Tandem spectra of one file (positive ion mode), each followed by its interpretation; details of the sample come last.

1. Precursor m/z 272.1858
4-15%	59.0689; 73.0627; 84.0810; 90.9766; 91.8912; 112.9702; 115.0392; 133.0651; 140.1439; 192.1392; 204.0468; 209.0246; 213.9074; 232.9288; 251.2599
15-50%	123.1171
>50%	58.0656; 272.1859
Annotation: Ion C14H26NO4+, likely [M+H]+ of C14H25NO4; structure open. tR 3.2 min.
Fragment ions: 58.0656: C3H8N+; 84.0810: C5H10N+; 115.0392: C5H7O3+; 123.1171: C9H15+; 133.0651: C9H9O+; 140.1439: C9H18N+; 192.1392: C12H18NO+ (C2H8O3 lost); 272.1859: precursor
Chance of each structure for C14H25NO4 [M+H]+: CC1(C)CC(OC(=O)CCCC(=O)O)CC(C)(C)N1: 0.35; COC(=O)CCC(=O)OC1CC(C)(C)NC(C)(C)C1: 0.26; CC(CC(=O)OC1CC(C)(C)NC(C)(C)C1)C(=O)O: 0.05; other: 0.34

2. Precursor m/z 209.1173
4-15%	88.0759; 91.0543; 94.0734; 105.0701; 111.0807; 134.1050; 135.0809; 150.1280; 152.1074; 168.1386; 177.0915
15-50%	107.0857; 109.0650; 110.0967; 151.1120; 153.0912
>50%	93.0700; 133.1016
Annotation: Ion formula C12H17O3+; adduct and structure open. tR 3.5 min.
Fragment ions: 91.0543: C7H7+; 93.0700: C7H9+; 105.0701: C8H9+; 107.0857: C8H11+; 109.0650: C7H9O+; 111.0807: C7H11O+ (C5H6O2 lost); 133.1016: C10H13+ (C2H4O3 lost); 135.0809: C9H11O+ (C3H6O2 lost); 151.1120: C10H15O+ (C2H2O2 lost); 153.0912: C9H13O2+ (C3H4O lost); 177.0915: C11H13O2+ (CH4O lost)

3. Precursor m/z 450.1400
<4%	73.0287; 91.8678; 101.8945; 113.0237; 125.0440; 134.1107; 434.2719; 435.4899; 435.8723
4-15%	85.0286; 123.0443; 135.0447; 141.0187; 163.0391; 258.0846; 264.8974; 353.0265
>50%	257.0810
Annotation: Ion C21H24NO10+, likely [M+NH4]+ of C21H20O10; structure open. Likely class: Isoflavonoids. tR 3.7 min.
Fragment ions: 85.0286: C4H5O2+; 123.0443: C7H7O2+; 135.0447: C8H7O2+; 141.0187: C6H5O4+; 163.0391: C9H7O3+; 257.0810: C15H13O4+
Chance of each structure for C21H20O10 [M+NH4]+: O=C1c2ccc(O)cc2OCC1c1ccc(OC2OC(C(=O)O)C(O)C(O)C2O)cc1 (in silico): 0.18; Dihydrodaidzein 7-O-glucuronide, O=C1c2ccc(OC3OC(C(=O)O)C(O)C(O)C3O)cc2OCC1c1ccc(O)cc1: 0.11; other: 0.71

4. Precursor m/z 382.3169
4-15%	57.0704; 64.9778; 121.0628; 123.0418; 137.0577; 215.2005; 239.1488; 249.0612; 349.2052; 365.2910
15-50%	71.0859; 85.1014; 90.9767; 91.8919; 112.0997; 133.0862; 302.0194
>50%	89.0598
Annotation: Ion C19H44NO6+, likely [M+NH4]+ of C19H40O6; structure open. Likely class: Organooxygen compounds. tR 6.1 min.
Fragment ions: 57.0704: C4H9+; 71.0859: C5H11+; 85.1014: C6H13+; 89.0598: C4H9O2+; 133.0862: C6H13O3+; 239.1488: C10H23O6+; 365.2910: C19H41O6+ (NH3 lost)
Chance of each structure for C19H40O6 [M+NH4]+: 3,6,9,12,15-Pentaoxatetracosan-1-ol, CCCCCCCCCOCCOCCOCCOCCOCCO: 0.41; CCC(C)CCCCCOCCOCCOCCOCCOCCO: 0.12; CC(C)CCCCCCOCCOCCOCCOCCOCCO: 0.06; CCCC(C)CCCCOCCOCCOCCOCCOCCO: 0.04; CCCCCC(C)CCOCCOCCOCCOCCOCCO: 0.03; other: 0.34

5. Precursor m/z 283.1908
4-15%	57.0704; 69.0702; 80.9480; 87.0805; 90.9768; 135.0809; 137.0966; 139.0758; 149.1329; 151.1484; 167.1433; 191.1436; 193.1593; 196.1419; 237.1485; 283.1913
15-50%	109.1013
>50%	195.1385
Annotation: Ion C16H27O4+, likely [M+H]+ of C16H26O4; structure open. tR 6.3 min.
Fragment ions: 57.0704: C4H9+; 69.0702: C5H9+; 87.0805: C5H11O+; 109.1013: C8H13+; 135.0809: C9H11O+; 137.0966: C9H13O+; 139.0758: C8H11O2+; 149.1329: C11H17+; 151.1484: C11H19+; 167.1433: C11H19O+; 191.1436: C13H19O+ (C3H8O3 lost); 193.1593: C13H21O+ (C3H6O3 lost); 195.1385: C12H19O2+ (C4H8O2 lost); 237.1485: C14H21O3+ (C2H6O lost); 283.1913: precursor

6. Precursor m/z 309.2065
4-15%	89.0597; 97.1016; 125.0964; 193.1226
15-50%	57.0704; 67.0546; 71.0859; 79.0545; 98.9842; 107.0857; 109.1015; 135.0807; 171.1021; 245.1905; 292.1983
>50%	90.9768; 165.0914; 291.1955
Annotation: Ion C18H29O4+, likely [M+H]+ of C18H28O4; structure open. tR 6.3 min.
Fragment ions: 57.0704: C4H9+; 67.0546: C5H7+; 71.0859: C5H11+; 79.0545: C6H7+; 97.1016: C7H13+; 107.0857: C8H11+; 109.1015: C8H13+; 125.0964: C8H13O+; 135.0807: C9H11O+; 165.0914: C10H13O2+; 171.1021: C9H15O3+; 193.1226: C12H17O2+; 245.1905: C17H25O+ (CH2O2 + H2O lost); 291.1955: C18H27O3+ (H2O lost)

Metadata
Species: Rattus norvegicus
Mass spectrometer: Q Exactive
Run details: sex: male
Title: Nicotine Feeding Response Metabolomics
